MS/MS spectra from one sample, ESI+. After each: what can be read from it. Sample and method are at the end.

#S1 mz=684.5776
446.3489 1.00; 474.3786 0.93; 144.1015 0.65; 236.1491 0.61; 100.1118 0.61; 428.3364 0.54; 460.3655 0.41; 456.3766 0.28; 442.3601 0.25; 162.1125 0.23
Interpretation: [M+H]+ of DGTS 30:0, C40H77NO7 (rule-based lipid annotation). RT 21.1 min.
Peak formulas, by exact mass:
  474.3786 = C26H52NO6+
  428.3364 = C24H46NO5+
  236.1491 = C10H22NO5+
  162.1125 = C7H16NO3+
  144.1015 = C7H14NO2+
  100.1118 = C6H14N+

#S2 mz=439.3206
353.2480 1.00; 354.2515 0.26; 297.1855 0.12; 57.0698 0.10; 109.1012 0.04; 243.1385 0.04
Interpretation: Ion formula C29H43O3+; adduct and structure open. RT 21.1 min.
Peak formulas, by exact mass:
  353.2480 = C24H33O2+ (loss of C5H10O)
  297.1855 = C20H25O2+
  243.1385 = C16H19O2+
  109.1012 = C8H13+
  57.0698 = C4H9+

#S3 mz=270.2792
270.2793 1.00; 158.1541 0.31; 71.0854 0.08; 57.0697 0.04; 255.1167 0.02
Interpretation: C17H36NO+; most likely C17H35NO as [M+H]+. No structure assigned. RT 20.8 min.
Chance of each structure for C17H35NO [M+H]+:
  N,N-bis(2-ethylhexyl)formamide, CCCCC(CC)CN(C=O)CC(CC)CCCC, p=0.28
  N,N-dioctylformamide, CCCCCCCCN(C=O)CCCCCCCC, p=0.06
  N-octylnonanamide, CCCCCCCCNC(=O)CCCCCCCC, p=0.04
  something else, p=0.62
Peak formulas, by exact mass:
  270.2793 = C17H36NO+ (precursor)
  158.1541 = C9H20NO+
  71.0854 = C5H11+
  57.0697 = C4H9+

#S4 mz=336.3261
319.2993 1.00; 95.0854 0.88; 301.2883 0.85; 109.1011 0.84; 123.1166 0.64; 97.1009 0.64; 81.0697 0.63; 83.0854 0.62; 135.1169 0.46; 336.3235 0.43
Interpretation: C22H42NO+; most likely C22H41NO as [M+H]+. No structure assigned. RT 21.6 min.
Peak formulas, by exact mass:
  336.3235 = C22H42NO+ (precursor)
  319.2993 = C22H39O+ (loss of NH3)
  301.2883 = C22H37+ (loss of H2O + NH3)
  135.1169 = C10H15+
  123.1166 = C9H15+
  109.1011 = C8H13+
  97.1009 = C7H13+
  95.0854 = C7H11+
  83.0854 = C6H11+
  81.0697 = C6H9+

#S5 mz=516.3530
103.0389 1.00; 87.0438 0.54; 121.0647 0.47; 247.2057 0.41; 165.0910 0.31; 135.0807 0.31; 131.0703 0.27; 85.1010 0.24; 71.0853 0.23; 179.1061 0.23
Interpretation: Ion formula C27H50NO8+; adduct and structure open. RT 19.5 min.
Peak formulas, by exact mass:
  247.2057 = C17H27O+
  179.1061 = C11H15O2+
  165.0910 = C10H13O2+
  135.0807 = C9H11O+
  131.0703 = C6H11O3+
  121.0647 = C8H9O+
  103.0389 = C4H7O3+
  87.0438 = C4H7O2+
  85.1010 = C6H13+
  71.0853 = C5H11+

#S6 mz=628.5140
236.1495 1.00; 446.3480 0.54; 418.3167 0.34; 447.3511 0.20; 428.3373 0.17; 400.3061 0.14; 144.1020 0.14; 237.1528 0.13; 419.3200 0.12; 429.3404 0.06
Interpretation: [M+H]+ of DGTS 26:0, C36H69NO7 (rule-based lipid annotation). RT 21.7 min.
Peak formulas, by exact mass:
  446.3480 = C24H48NO6+
  428.3373 = C24H46NO5+
  418.3167 = C22H44NO6+
  400.3061 = C22H42NO5+
  236.1495 = C10H22NO5+
  144.1020 = C7H14NO2+

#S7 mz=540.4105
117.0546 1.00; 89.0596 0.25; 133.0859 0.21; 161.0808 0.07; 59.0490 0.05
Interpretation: Ion formula C27H58NO9+; adduct and structure open. Likely class: Carboxylic acids and derivatives. RT 20.1 min.
Peak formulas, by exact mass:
  161.0808 = C7H13O4+
  133.0859 = C6H13O3+
  117.0546 = C5H9O3+
  89.0596 = C4H9O2+
  59.0490 = C3H7O+

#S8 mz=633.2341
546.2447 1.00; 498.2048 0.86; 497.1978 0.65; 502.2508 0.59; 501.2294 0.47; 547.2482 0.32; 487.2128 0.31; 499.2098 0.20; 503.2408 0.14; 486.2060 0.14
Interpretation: No confident match or formula. RT 21.3 min.

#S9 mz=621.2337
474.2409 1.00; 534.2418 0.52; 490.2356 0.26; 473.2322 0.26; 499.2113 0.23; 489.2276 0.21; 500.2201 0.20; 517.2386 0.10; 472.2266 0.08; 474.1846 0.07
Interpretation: Unknown. RT 20.8 min.

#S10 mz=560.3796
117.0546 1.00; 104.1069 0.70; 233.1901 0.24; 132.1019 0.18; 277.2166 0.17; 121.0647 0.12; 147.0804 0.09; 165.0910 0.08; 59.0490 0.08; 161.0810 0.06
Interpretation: Ion formula C29H54NO9+; adduct and structure open. Likely class: Benzene and substituted derivatives. RT 19.7 min.
Peak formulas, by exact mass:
  277.2166 = C18H29O2+
  233.1901 = C16H25O+
  165.0910 = C10H13O2+
  161.0810 = C7H13O4+
  147.0804 = C10H11O+
  121.0647 = C8H9O+
  117.0546 = C5H9O3+
  59.0490 = C3H7O+

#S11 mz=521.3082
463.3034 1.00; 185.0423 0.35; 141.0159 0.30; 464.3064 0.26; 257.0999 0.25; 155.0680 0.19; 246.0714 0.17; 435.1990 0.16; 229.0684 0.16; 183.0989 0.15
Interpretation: C27H46NaO8+; most likely C27H46O8 as [M+Na]+. No structure assigned. Likely class: Benzene and substituted derivatives. RT 19.4 min.
Peak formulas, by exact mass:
  463.3034 = C25H44NaO6+ (loss of C2H2O2)
  435.1990 = C21H32NaO8+ (loss of C6H14)
  257.0999 = C10H18NaO6+
  229.0684 = C8H14NaO6+
  185.0423 = C6H10NaO5+
  183.0989 = C8H16NaO3+
  155.0680 = C6H12NaO3+
  141.0159 = C4H6NaO4+

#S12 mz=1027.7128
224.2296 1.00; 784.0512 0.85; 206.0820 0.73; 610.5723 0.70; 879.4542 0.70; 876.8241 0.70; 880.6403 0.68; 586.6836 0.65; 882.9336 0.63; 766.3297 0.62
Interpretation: Unassigned. RT 20.1 min.

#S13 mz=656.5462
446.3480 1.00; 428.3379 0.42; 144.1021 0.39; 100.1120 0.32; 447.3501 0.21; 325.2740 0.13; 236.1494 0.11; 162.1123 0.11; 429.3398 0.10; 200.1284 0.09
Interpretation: DGTS or DGTA betaine lipid; DGTS 28:0; C38H73NO7; [M+H]+. Only the total of carbons and double bonds is known. RT 20.6 min.
Peak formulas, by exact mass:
  446.3480 = C24H48NO6+
  428.3379 = C24H46NO5+
  325.2740 = C20H37O3+
  236.1494 = C10H22NO5+
  200.1284 = C10H18NO3+
  162.1123 = C7H16NO3+
  144.1021 = C7H14NO2+
  100.1120 = C6H14N+

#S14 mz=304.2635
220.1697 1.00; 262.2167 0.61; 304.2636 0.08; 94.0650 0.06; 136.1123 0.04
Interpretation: C20H34NO+; most likely C20H33NO as [M+H]+. No structure assigned. Likely class: Benzene and substituted derivatives. RT 19.4 min.
Chance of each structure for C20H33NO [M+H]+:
  CCCCCCCC(=O)Nc1c(C(C)C)cccc1C(C)C (in silico), p=0.16
  something else, p=0.84
Peak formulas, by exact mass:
  304.2636 = C20H34NO+ (precursor)
  262.2167 = C17H28NO+ (loss of C3H6)
  220.1697 = C14H22NO+ (loss of C6H12)
  136.1123 = C9H14N+
  94.0650 = C6H8N+

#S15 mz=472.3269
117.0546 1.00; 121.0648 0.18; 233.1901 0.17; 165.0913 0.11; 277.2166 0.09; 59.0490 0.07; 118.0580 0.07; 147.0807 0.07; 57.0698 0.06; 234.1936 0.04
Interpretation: C25H46NO7+; most likely C25H42O7 as [M+NH4]+. No structure assigned. Likely class: Benzene and substituted derivatives. RT 19.8 min.
Chance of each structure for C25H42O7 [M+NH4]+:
  COC(=O)COCCOCCOCCOCCOc1ccc(C(C)(C)CC(C)(C)C)cc1 (in silico), p=0.21
  CCCCCCCCc1ccc(OCCOCCOCCOCCOCC(=O)OC)cc1, p=0.04
  something else, p=0.75
Peak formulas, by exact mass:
  277.2166 = C18H29O2+
  233.1901 = C16H25O+
  165.0913 = C10H13O2+
  147.0807 = C10H11O+
  121.0648 = C8H9O+
  117.0546 = C5H9O3+
  59.0490 = C3H7O+
  57.0698 = C4H9+

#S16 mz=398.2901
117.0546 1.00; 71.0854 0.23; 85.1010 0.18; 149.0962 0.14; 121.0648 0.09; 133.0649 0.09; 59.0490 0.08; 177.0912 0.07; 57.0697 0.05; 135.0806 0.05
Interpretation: Ion formula C22H40NO5+; adduct and structure open. RT 20.4 min.
Peak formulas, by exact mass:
  177.0912 = C11H13O2+
  149.0962 = C10H13O+
  135.0806 = C9H11O+
  133.0649 = C9H9O+
  121.0648 = C8H9O+
  117.0546 = C5H9O3+
  85.1010 = C6H13+
  71.0854 = C5H11+
  59.0490 = C3H7O+
  57.0697 = C4H9+

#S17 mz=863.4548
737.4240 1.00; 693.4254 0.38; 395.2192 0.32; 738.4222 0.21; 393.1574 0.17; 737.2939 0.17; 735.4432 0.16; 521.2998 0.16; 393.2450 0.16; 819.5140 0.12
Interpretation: C47H68NaO13+; most likely C47H68O13 as [M+Na]+. No structure assigned. This ion alone may not settle the call. RT 21.0 min.
Peak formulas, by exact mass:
  735.4432 = C42H64NaO9+
  395.2192 = C23H32NaO4+

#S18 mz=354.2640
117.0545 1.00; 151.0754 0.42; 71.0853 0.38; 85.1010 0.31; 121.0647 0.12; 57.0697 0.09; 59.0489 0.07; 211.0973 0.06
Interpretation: Ion formula C20H36NO4+; adduct and structure open. RT 20.5 min.
Peak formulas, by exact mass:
  211.0973 = C11H15O4+
  151.0754 = C9H11O2+
  121.0647 = C8H9O+
  117.0545 = C5H9O3+
  85.1010 = C6H13+
  71.0853 = C5H11+
  59.0489 = C3H7O+
  57.0697 = C4H9+

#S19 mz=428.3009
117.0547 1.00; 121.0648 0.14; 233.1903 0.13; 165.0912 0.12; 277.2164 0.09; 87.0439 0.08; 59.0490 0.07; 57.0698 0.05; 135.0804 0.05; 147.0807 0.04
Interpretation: C23H42NO6+; most likely C23H38O6 as [M+NH4]+. No structure assigned. Likely class: Benzene and substituted derivatives. RT 19.9 min.
Chance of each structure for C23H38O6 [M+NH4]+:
  COC(=O)COCCOCCOCCOc1ccc(C(C)(C)CC(C)(C)C)cc1 (in silico), p=0.20
  CCCCCCCCc1ccc(OCCOCCOCCOCC(=O)OC)cc1, p=0.04
  something else, p=0.76
Peak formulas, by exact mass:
  277.2164 = C18H29O2+
  233.1903 = C16H25O+
  165.0912 = C10H13O2+
  147.0807 = C10H11O+
  135.0804 = C9H11O+
  121.0648 = C8H9O+
  117.0547 = C5H9O3+
  87.0439 = C4H7O2+
  59.0490 = C3H7O+
  57.0698 = C4H9+

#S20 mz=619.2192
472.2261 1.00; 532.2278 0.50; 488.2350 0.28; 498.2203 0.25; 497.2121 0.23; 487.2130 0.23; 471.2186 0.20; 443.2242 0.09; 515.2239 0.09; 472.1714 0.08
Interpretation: No confident match or formula. RT 20.9 min.

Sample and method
Source given for the study: environmental samples
Instrument: Q Exactive
Preparation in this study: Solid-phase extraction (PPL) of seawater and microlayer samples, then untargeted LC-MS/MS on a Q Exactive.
Setting: seaspray mesocosm
Material: total organic matter
Extract: solid-phase extraction (PPL)
Dataset: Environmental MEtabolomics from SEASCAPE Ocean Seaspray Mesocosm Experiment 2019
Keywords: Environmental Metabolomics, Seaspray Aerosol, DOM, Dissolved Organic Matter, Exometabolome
